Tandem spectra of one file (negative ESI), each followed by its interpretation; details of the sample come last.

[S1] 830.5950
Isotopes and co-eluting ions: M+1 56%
abundant, above 30% of base peak:
281.2495 [C18H33O2-]
less abundant, 10-30%:
428.8771, 770.5706 [C43H81NO8P- (C2H4O2 lost)], 781.9601, 108.0327
-> Fragments are those of a phosphatidylcholine. Mass fits PC 18:1_18:1, C44H84NO8P, as [M+HCOO]-. Chain lengths come from the fragments; sn-positions and double-bond positions are open. It comes off at 17.9 min. Energy setting: 25.

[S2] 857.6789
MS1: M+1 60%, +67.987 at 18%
abundant, above 30% of base peak:
797.6586 [C46H90N2O6P- (C2H4O2 lost)]
less abundant, 10-30%:
168.0421, 319.1915 [C19H27O4-], 347.1321, 126.1138, 215.0428
-> Level 3: SM 42:2;O2 | C47H93N2O6P | [M+HCOO]-. Only the total of carbons and double bonds is known. It comes off at 18.2 min. Energy setting: 25.

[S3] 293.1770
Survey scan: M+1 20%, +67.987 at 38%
abundant, above 30% of base peak:
236.1058 [C13H16O4-•], 221.1549 [C14H21O2- (C3H4O2 lost)], 89.0237, 157.0117, 293.1772 [C17H25O4- precursor]
less abundant, 10-30%:
220.1473 [C14H20O2-•], 215.2146
low abundance, below 10%:
156.9989, 215.2347
-> Likely formula C17H26O4 ([M-H]-, ion C17H25O4-). It comes off at 18.0 min. Energy setting: 25.

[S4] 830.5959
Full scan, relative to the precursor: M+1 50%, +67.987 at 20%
abundant, above 30% of base peak:
281.2498 [C18H33O2-]
less abundant, 10-30%:
770.5739 [C43H81NO8P- (C2H4O2 lost)], 107.9408, 713.2453, 142.0281 [C2H9NO4P-], 264.1010 [C10H19NO5P-], 211.0965
-> PC 18:1_18:1, C44H84NO8P, [M+HCOO]-; phosphatidylcholine by its class-specific fragments. It comes off at 19.3 min. Energy setting: 25.

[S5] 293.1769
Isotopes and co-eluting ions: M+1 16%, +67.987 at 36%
abundant, above 30% of base peak:
236.1066 [C13H16O4-•], 221.1553 [C14H21O2- (C3H4O2 lost)]
less abundant, 10-30%:
157.0117, 293.1792 [C17H25O4- precursor], 89.0237 [C3H5O3-], 215.1122, 220.1472 [C14H20O2-•]
-> Likely formula C17H26O4 ([M-H]-, ion C17H25O4-). It comes off at 17.6 min. Energy setting: 25.

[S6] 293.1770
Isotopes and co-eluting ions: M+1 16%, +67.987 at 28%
abundant, above 30% of base peak:
236.1063 [C13H16O4-•], 221.1547 [C14H21O2- (C3H4O2 lost)], 89.0237 [C3H5O3-], 293.1776 [C17H25O4- precursor], 157.0116
less abundant, 10-30%:
220.1456
low abundance, below 10%:
264.8538, 212.8411, 199.8351
-> Likely formula C17H26O4 ([M-H]-, ion C17H25O4-). It comes off at 17.9 min. Energy setting: 25.

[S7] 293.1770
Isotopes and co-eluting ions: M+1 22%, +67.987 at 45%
abundant, above 30% of base peak:
236.1062 [C13H16O4-•], 221.1549 [C14H21O2- (C3H4O2 lost)], 157.0116, 89.0235, 293.1787 [C17H25O4- precursor]
less abundant, 10-30%:
220.1473 [C14H20O2-•]
low abundance, below 10%:
273.2581, 112.9849, 138.1088, 215.1914, 75.0658
-> Likely formula C17H26O4 ([M-H]-, ion C17H25O4-). It comes off at 18.7 min. Energy setting: 25.

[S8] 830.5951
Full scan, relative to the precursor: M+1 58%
abundant, above 30% of base peak:
281.2493 [C18H33O2-]
less abundant, 10-30%:
770.5692, 251.1509 [C11H23O6-], 638.0053
low abundance, below 10%:
272.2603 [C16H34NO2-], 530.0005, 91.1136
-> phosphatidylcholine; PC 18:1_18:1; C44H84NO8P; [M+HCOO]-. It comes off at 18.0 min. Energy setting: 25.

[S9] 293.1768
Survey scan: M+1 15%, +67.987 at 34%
abundant, above 30% of base peak:
236.1060 [C13H16O4-•], 221.1551 [C14H21O2- (C3H4O2 lost)], 157.0114, 89.0237, 293.1801 [C17H25O4- precursor]
less abundant, 10-30%:
215.2258, 220.1469 [C14H20O2-•]
-> Likely formula C17H26O4 ([M-H]-, ion C17H25O4-). It comes off at 18.1 min. Energy setting: 25.

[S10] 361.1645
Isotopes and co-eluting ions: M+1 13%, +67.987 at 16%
abundant, above 30% of base peak:
236.1066 [C13H16O4-•], 293.1767 [C17H25O4- (CHNaO2 lost)], 221.1555 [C14H21O2-]
less abundant, 10-30%:
157.0118 [C4H6NaO5-], 123.9817, 265.9401
-> Likely formula C17H26O4 ([M-H+HCOONa]-, ion C18H26NaO6-). This ion alone may not settle the call. It comes off at 17.3 min. Energy setting: 25.

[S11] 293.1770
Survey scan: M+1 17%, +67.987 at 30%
abundant, above 30% of base peak:
236.1057 [C13H16O4-•], 221.1556 [C14H21O2- (C3H4O2 lost)], 293.1794 [C17H25O4- precursor], 157.0115, 89.0235
less abundant, 10-30%:
220.1471 [C14H20O2-•]
low abundance, below 10%:
119.8643, 76.0024
-> Likely formula C17H26O4 ([M-H]-, ion C17H25O4-). It comes off at 17.4 min. Energy setting: 25.

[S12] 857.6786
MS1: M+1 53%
abundant, above 30% of base peak:
797.6565 [C46H90N2O6P- (C2H4O2 lost)]
less abundant, 10-30%:
456.4039, 168.0431 [C4H11NO4P-], 555.5648, 332.8844
-> [M+HCOO]- of SM 42:2;O2, C47H93N2O6P (rule-based lipid annotation). It comes off at 18.0 min. Energy setting: 25.

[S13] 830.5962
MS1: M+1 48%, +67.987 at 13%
abundant, above 30% of base peak:
281.2499 [C18H33O2-]
less abundant, 10-30%:
770.5767, 215.1259, 128.9170, 243.1917, 694.4850, 168.0813, 238.7594
-> Level 3: PC 18:1_18:1 | C44H84NO8P | [M+HCOO]-. Chain lengths come from the fragments; sn-positions and double-bond positions are open. It comes off at 19.0 min. Energy setting: 25.

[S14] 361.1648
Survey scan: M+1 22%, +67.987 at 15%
abundant, above 30% of base peak:
236.1059 [C13H16O4-•], 157.0118 [C4H6NaO5-], 221.1555 [C14H21O2-], 293.1778
less abundant, 10-30%:
361.1654 [C18H26NaO6- precursor], 89.0238 [C3H5O3-], 149.8247
-> Likely formula C17H26O4 ([M-H+HCOONa]-, ion C18H26NaO6-). This ion alone may not settle the call. It comes off at 18.3 min. Energy setting: 25.

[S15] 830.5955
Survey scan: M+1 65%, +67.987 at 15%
abundant, above 30% of base peak:
281.2495 [C18H33O2-]
less abundant, 10-30%:
770.5743 [C43H81NO8P- (C2H4O2 lost)], 780.6808, 332.7341, 104.9586, 399.9847
low abundance, below 10%:
208.2291
-> phosphatidylcholine; PC 18:1_18:1; C44H84NO8P; [M+HCOO]-. It comes off at 18.5 min. Energy setting: 25.

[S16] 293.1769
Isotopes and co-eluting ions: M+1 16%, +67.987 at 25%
abundant, above 30% of base peak:
236.1056 [C13H16O4-•], 221.1559 [C14H21O2- (C3H4O2 lost)], 89.0237 [C3H5O3-], 157.0115
less abundant, 10-30%:
293.1788 [C17H25O4- precursor], 216.2269, 220.1473 [C14H20O2-•]
-> Likely formula C17H26O4 ([M-H]-, ion C17H25O4-). It comes off at 17.8 min. Energy setting: 25.

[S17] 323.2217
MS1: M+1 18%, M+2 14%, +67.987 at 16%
abundant, above 30% of base peak:
255.2339 [C16H31O2- (CHNaO2 lost)], 323.2223 [C17H32NaO4- precursor]
less abundant, 10-30%:
102.9559
low abundance, below 10%:
181.8098, 229.8866, 315.3669
-> Composition C17H32NaO4-; not identified further. This ion alone may not settle the call. It comes off at 18.2 min. Energy setting: 25.

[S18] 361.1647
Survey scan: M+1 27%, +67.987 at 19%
abundant, above 30% of base peak:
236.1060 [C13H16O4-•], 293.1777, 221.1555 [C14H21O2-], 157.0116 [C4H6NaO5-], 301.9471
-> Likely formula C17H26O4 ([M-H+HCOONa]-, ion C18H26NaO6-). This ion alone may not settle the call. It comes off at 17.4 min. Energy setting: 25.

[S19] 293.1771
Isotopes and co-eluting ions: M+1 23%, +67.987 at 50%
abundant, above 30% of base peak:
236.1057 [C13H16O4-•], 221.1555 [C14H21O2- (C3H4O2 lost)], 157.0116, 89.0236, 293.1791 [C17H25O4- precursor]
less abundant, 10-30%:
220.1473 [C14H20O2-•]
low abundance, below 10%:
96.9592
-> Likely formula C17H26O4 ([M-H]-, ion C17H25O4-). It comes off at 18.5 min. Energy setting: 25.

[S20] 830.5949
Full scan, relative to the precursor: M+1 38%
abundant, above 30% of base peak:
281.2498 [C18H33O2-]
less abundant, 10-30%:
770.5756, 301.9026, 219.1597, 391.6929, 98.9434, 79.0359
-> Fragments are those of a phosphatidylcholine. Mass fits PC 18:1_18:1, C44H84NO8P, as [M+HCOO]-. It comes off at 17.6 min. Energy setting: 25.

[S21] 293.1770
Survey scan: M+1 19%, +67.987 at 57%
abundant, above 30% of base peak:
236.1062 [C13H16O4-•], 157.0116, 221.1549 [C14H21O2- (C3H4O2 lost)], 89.0236, 293.1780 [C17H25O4- precursor]
less abundant, 10-30%:
220.1476 [C14H20O2-•], 215.1947, 156.8948
low abundance, below 10%:
112.9854, 201.7800
-> Likely formula C17H26O4 ([M-H]-, ion C17H25O4-). It comes off at 18.6 min. Energy setting: 25.

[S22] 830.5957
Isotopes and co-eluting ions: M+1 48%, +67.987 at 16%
abundant, above 30% of base peak:
281.2496 [C18H33O2-], 770.5717 [C43H81NO8P- (C2H4O2 lost)]
less abundant, 10-30%:
216.2137, 439.9217, 241.3016, 122.8590, 513.6025
-> PC 18:1_18:1, C44H84NO8P, [M+HCOO]-; phosphatidylcholine by its class-specific fragments. Chain lengths come from the fragments; sn-positions and double-bond positions are open. It comes off at 18.8 min. Energy setting: 25.

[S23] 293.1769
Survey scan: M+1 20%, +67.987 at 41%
abundant, above 30% of base peak:
236.1058 [C13H16O4-•], 221.1548 [C14H21O2- (C3H4O2 lost)], 157.0113, 293.1773 [C17H25O4- precursor], 89.0237 [C3H5O3-]
less abundant, 10-30%:
220.1472 [C14H20O2-•]
low abundance, below 10%:
112.9845, 163.0002, 182.0795
-> Likely formula C17H26O4 ([M-H]-, ion C17H25O4-). It comes off at 17.7 min. Energy setting: 25.

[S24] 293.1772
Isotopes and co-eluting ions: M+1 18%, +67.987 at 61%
abundant, above 30% of base peak:
236.1060 [C13H16O4-•], 221.1553 [C14H21O2- (C3H4O2 lost)], 293.1780 [C17H25O4- precursor], 157.0115, 89.0236
less abundant, 10-30%:
220.1482 [C14H20O2-•], 156.8950
low abundance, below 10%:
112.9852, 267.9301, 170.0984
-> Likely formula C17H26O4 ([M-H]-, ion C17H25O4-). It comes off at 19.0 min. Energy setting: 25.

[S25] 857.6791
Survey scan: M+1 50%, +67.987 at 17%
abundant, above 30% of base peak:
797.6612
less abundant, 10-30%:
168.0435 [C4H11NO4P-], 499.3287, 685.5718, 518.1521
-> sphingomyelin; SM 42:2;O2; C47H93N2O6P; [M+HCOO]-. It comes off at 18.4 min. Energy setting: 25.

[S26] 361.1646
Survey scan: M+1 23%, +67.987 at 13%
abundant, above 30% of base peak:
236.1069 [C13H16O4-•], 293.1772 [C17H25O4- (CHNaO2 lost)], 221.1553 [C14H21O2-], 157.0119 [C4H6NaO5-]
less abundant, 10-30%:
217.8089, 89.0238 [C3H5O3-], 95.0495
-> Likely formula C17H26O4 ([M-H+HCOONa]-, ion C18H26NaO6-). This ion alone may not settle the call. It comes off at 18.0 min. Energy setting: 25.

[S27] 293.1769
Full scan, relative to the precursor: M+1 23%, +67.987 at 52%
abundant, above 30% of base peak:
236.1061 [C13H16O4-•], 221.1550 [C14H21O2- (C3H4O2 lost)], 157.0116, 89.0237, 293.1795 [C17H25O4- precursor]
less abundant, 10-30%:
220.1482 [C14H20O2-•], 215.2325
low abundance, below 10%:
248.0740, 197.8127
-> Likely formula C17H26O4 ([M-H]-, ion C17H25O4-). It comes off at 18.3 min. Energy setting: 25.

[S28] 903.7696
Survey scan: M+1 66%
abundant, above 30% of base peak:
413.4006 [C26H53O3-], 175.1705 [C10H23O2-], 384.8883, 392.7171
-> Composition C56H103O8-; not identified further. It comes off at 17.5 min. Energy setting: 25.

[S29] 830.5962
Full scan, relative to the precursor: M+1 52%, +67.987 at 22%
abundant, above 30% of base peak:
281.2490 [C18H33O2-]
less abundant, 10-30%:
770.5709 [C43H81NO8P- (C2H4O2 lost)], 624.0598, 353.6594, 265.8856, 359.7644, 821.4241, 694.1105
-> phosphatidylcholine; PC 18:1_18:1; C44H84NO8P; [M+HCOO]-. Double-bond positions are not determined. It comes off at 19.1 min. Energy setting: 25.

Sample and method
Organism or sample type: Homo sapiens
MS platform: ABI Sciex 6600 TripleTOF
Preparation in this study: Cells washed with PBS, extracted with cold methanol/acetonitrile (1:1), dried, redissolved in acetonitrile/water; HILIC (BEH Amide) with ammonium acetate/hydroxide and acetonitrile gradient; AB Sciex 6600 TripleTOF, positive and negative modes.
Material: Cultured cells
Strain: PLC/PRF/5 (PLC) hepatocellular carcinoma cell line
Genotype: circLARP2 knockout
Run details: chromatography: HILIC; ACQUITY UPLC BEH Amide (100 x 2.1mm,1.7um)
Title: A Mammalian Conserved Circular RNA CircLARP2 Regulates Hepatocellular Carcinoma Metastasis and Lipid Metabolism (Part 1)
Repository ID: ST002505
